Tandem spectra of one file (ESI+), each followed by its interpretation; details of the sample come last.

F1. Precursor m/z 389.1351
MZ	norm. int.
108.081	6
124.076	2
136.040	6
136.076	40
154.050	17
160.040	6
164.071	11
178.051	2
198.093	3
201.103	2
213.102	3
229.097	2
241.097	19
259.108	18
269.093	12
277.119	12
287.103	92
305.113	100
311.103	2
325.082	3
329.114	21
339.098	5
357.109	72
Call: C19H21N2O7+; most likely C19H20N2O7 as [M+H]+. No structure assigned. Confidence 0.96. Elutes at 185 s.
Assigned peaks: 108.081 = C7H10N+; 136.040 = C7H6NO2+; 136.076 = C8H10NO+; 154.050 = C7H8NO3+; 160.040 = C9H6NO2+; 164.071 = C9H10NO2+; 241.097 = C14H13N2O2+ (C5H8O5 lost); 259.108 = C14H15N2O3+ (C5H6O4 lost); 269.093 = C15H13N2O3+ (C4H8O4 lost); 277.119 = C14H17N2O4+ (C5H4O3 lost); 287.103 = C15H15N2O4+ (C4H6O3 lost); 305.113 = C15H17N2O5+ (C4H4O2 lost); 329.114 = C17H17N2O5+ (C2H4O2 lost); 339.098 = C18H15N2O5+ (CH6O2 lost); 357.109 = C18H17N2O6+ (CH4O lost)

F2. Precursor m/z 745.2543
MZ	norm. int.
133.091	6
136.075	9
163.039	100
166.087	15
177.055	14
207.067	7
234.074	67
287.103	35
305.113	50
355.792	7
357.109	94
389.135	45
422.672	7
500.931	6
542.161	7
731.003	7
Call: Unassigned. Elutes at 186 s.

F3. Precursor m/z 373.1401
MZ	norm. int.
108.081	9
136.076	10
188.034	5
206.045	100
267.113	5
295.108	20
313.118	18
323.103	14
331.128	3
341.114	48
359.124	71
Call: C19H21N2O6+; most likely C19H20N2O6 as [M+H]+. No structure assigned. Confidence 0.86. Elutes at 188 s.
Assigned peaks: 108.081 = C7H10N+; 136.076 = C8H10NO+; 188.034 = C10H6NO3+ (C9H15NO3 lost); 206.045 = C10H8NO4+ (C9H13NO2 lost); 267.113 = C16H15N2O2+ (C3H6O4 lost); 295.108 = C17H15N2O3+ (C2H6O3 lost); 313.118 = C17H17N2O4+ (C2H4O2 lost); 323.103 = C18H15N2O4+ (CH6O2 lost); 341.114 = C18H17N2O5+ (CH4O lost); 359.124 = C18H19N2O6+ (CH2 lost)

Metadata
Species: Cucumis melo (melon)
Mass spectrometer: Q Exactive
Sample: time: 5 days; material: leaves; treatment: co-inoculation Pseudomonas chlororaphis 1606 + Bacillus subtilis 3610
Data set: bacterized leaves
Keywords: Leaves changes after bacterization
Accession: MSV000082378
